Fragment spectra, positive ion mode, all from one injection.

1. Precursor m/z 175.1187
MAIN PEAKS (>20%): [60.0559, 70.0653 [C4H8N+], 116.0704 [C5H10NO2+ (piece *CCCC(N)C(=O)O)], 130.0974 [C5H12N3O+ (CH3NO lost)], 156.1019, 158.0923 [C6H12N3O2+ (NH3 lost)], 175.1186 [C6H15N4O2+ (precursor)]]
OTHER PEAKS (<20%): [72.0809 [C4H10N+], 84.0804, 87.0441, 97.0759, 102.0548, 112.0755, 112.0867 [C5H10N3+ (CH5NO2 lost)], 128.1064, 133.9267, 151.9371, 157.1062]
Interpretation: Level 2: Arginine | C6H14N4O2 | [M+H]+ | N=C(N)NCCCC(N)C(=O)O. Belongs to Organic acids and derivatives / Carboxylic acids and derivatives. Elutes at 0.5 min.

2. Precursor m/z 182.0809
MAIN PEAKS (>20%): [119.0487 [C8H7O+ (CH5NO2 lost)], 123.0437 [C7H7O2+ (C2H5NO lost)], 136.0754 [C8H10NO+ (CH2O2 lost)], 165.0540 [C9H9O3+ (NH3 lost)]]
OTHER PEAKS (<20%): [74.0664, 91.0541 [C7H7+ (C2H5NO3 lost)], 113.9637, 118.9677, 147.0435 [C9H7O2+ (H2O + NH3 lost)], 163.1180, 182.0798 [C9H12NO3+ (precursor)]]
Interpretation: [M+H]+ of Tyrosine (C9H11NO3); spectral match. c1(O)ccc(CC(N)C(=O)O)cc1. Belongs to Organic acids and derivatives > Carboxylic acids and derivatives. Elutes at 0.5 min.

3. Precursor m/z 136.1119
MAIN PEAKS (>20%): [136.1118 [C9H14N+ (precursor)]]
OTHER PEAKS (<20%): [55.9315, 76.9330, 78.9916, 91.0540 [C7H7+ (C2H7N lost)], 94.0395, 110.0346, 117.9595, 119.0488, 121.0881 [C8H11N+•]]
Interpretation: The ion is C9H14N+. Elutes at 0.6 min.

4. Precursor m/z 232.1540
MAIN PEAKS (>20%): [85.0283 [C4H5O2+], 232.1544 [C11H22NO4+ (precursor)]]
OTHER PEAKS (<20%): [60.0811 [C3H10N+], 72.0809 [C4H10N+], 74.0600 [C3H8NO+], 84.9598, 86.0961 [C5H12N+], 104.1378, 155.8058, 173.0805 [C8H13O4+ (C3H9N lost)], 176.9393, 208.9523]
Interpretation: Fragments are those of a acylcarnitine. Mass fits CAR 4:0, C11H21NO4, as [M+H]+. Elutes at 0.8 min.

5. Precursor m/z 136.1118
MAIN PEAKS (>20%): [136.1117 [C9H14N+ (precursor)]]
OTHER PEAKS (<20%): [52.9865, 91.0541 [C7H7+ (C2H7N lost)], 107.9498, 117.9592, 119.0486, 121.0881 [C8H11N+•], 131.1152]
Interpretation: The ion is C9H14N+. Elutes at 1.0 min.

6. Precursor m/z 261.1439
MAIN PEAKS (>20%): [84.0443 [C4H6NO+], 86.0963 [C5H12N+], 132.1016 [C6H14NO2+]]
OTHER PEAKS (<20%): [84.0805, 87.0993, 130.0496 [C5H8NO3+], 142.0496 [C6H8NO3+], 198.1113 [C10H16NO3+ (CH5NO2 lost)], 244.1180 [C11H18NO5+ (NH3 lost)], 261.1439 [C11H21N2O5+ (precursor)]]
Interpretation: [M+H]+, C11H20N2O5, CC(C)CC(NC(=O)CCC(N)C(=O)O)C(=O)O, gamma-Glutamylleucine [level 2] A positional isomer or stereoisomer could give the same spectrum. Belongs to Organic acids and derivatives / Carboxylic acids and derivatives. Elutes at 1.0 min.

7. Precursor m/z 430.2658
MAIN PEAKS (>20%): [86.0963 [C5H12N+], 196.1436 [C10H18N3O+], 197.1282 [C10H17N2O2+], 214.1545 [C10H20N3O2+]]
OTHER PEAKS (<20%): [70.0651 [C4H8N+], 83.0603 [C4H7N2+], 84.0444 [C4H6NO+], 101.0708 [C4H9N2O+], 129.0656 [C5H9N2O2+], 141.0657 [C6H9N2O2+], 169.1329, 189.1240, 224.1389 [C11H18N3O2+], 225.1245, 242.1491 [C11H20N3O3+], 333.8497, 355.2308, 412.2548 [C19H34N5O5+ (H2O lost)]]
Interpretation: Ion C19H36N5O6+, likely [M+H]+ of C19H35N5O6; structure open. Class: Polypeptides. Elutes at 2.4 min.
Chance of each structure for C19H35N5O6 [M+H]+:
- CC(C)CC(NC(=O)C(N)CCC(N)=O)C(=O)NC(CC(C)C)C(=O)NCC(=O)O: 17%
- not listed: 83%

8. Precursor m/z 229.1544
MAIN PEAKS (>20%): [70.0652 [C4H8N+]]
OTHER PEAKS (<20%): [86.0962 [C5H12N+], 87.0994, 88.0392, 195.9534, 229.1545 [C11H21N2O3+ (precursor)]]
Interpretation: Ion C11H21N2O3+, likely [M+H]+ of C11H20N2O3; structure open. Class: Carboxylic acids and derivatives. Elutes at 2.9 min.
Chance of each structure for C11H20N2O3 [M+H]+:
- Pro-ile, CCC(C)C(NC(=O)C1CCCN1)C(=O)O: 11%
- not listed: 89%

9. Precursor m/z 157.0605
MAIN PEAKS (>20%): [97.0282 [C5H5O2+ (CH4N2O lost)], 114.0548 [C5H8NO2+ (HNCO lost)], 129.0656 [C5H9N2O2+ (CO lost)], 157.0606 [C6H9N2O3+ (precursor)]]
OTHER PEAKS (<20%): [61.0400, 68.9973, 69.0337 [C4H5O+ (C2H4N2O2 lost)], 71.0494, 86.0600 [C4H8NO+ (C2HNO2 lost)], 98.0315, 115.9639, 132.0652]
Interpretation: The ion is C6H9N2O3+. Class: Diazines. May be an in-source fragment. Elutes at 4.1 min.

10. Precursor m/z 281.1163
MAIN PEAKS (>20%): [133.0645 [C9H9O+], 281.1164 [C18H17O3+ (precursor)]]
OTHER PEAKS (<20%): [105.0695, 107.0490 [C7H7O+], 134.0674, 149.0595 [C9H9O2+], 245.0957 [C18H13O+ (2 H2O lost)], 263.1060 [C18H15O2+ (H2O lost)]]
Interpretation: The ion is C18H17O3+. Class: Furanoid lignans. Elutes at 4.3 min.
Chance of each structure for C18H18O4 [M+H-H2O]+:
- Enterolactone, O=C1OCC(Cc2cccc(O)c2)C1Cc1cccc(O)c1: 30%
- not listed: 70%

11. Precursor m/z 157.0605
MAIN PEAKS (>20%): [97.0282 [C5H5O2+ (CH4N2O lost)], 114.0547 [C5H8NO2+ (HNCO lost)], 129.0655 [C5H9N2O2+ (CO lost)], 157.0605 [C6H9N2O3+ (precursor)]]
OTHER PEAKS (<20%): [68.9973 [C3HO2+ (C3H8N2O lost)], 69.0337 [C4H5O+ (C2H4N2O2 lost)], 71.0493, 74.9376, 86.0600 [C4H8NO+ (C2HNO2 lost)], 98.0315, 115.9638, 132.0650]
Interpretation: The ion is C6H9N2O3+. Class: Diazines. May be an in-source fragment. Elutes at 4.3 min.

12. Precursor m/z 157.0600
MAIN PEAKS (>20%): [97.0282 [C5H5O2+ (CH4N2O lost)], 114.0547 [C5H8NO2+ (HNCO lost)], 129.0654 [C5H9N2O2+ (CO lost)], 157.0604 [C6H9N2O3+ (precursor)]]
OTHER PEAKS (<20%): [56.9651, 68.9972 [C3HO2+ (C3H8N2O lost)], 69.0336 [C4H5O+ (C2H4N2O2 lost)], 69.0701, 71.0493, 74.9375, 86.0599 [C4H8NO+ (C2HNO2 lost)], 86.0962, 98.0314, 115.9638, 132.0650, 133.9745]
Interpretation: The ion is C6H9N2O3+. Class: Diazines. May be an in-source fragment. Elutes at 4.5 min.

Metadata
Organism: Rattus norvegicus
Instrument: Q Exactive
Material: cecum
Method: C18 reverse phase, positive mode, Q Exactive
Extract: 50% MeOH
Setting: site NY
Data set: CMI - SEED - Cecum Metabolomics
Repository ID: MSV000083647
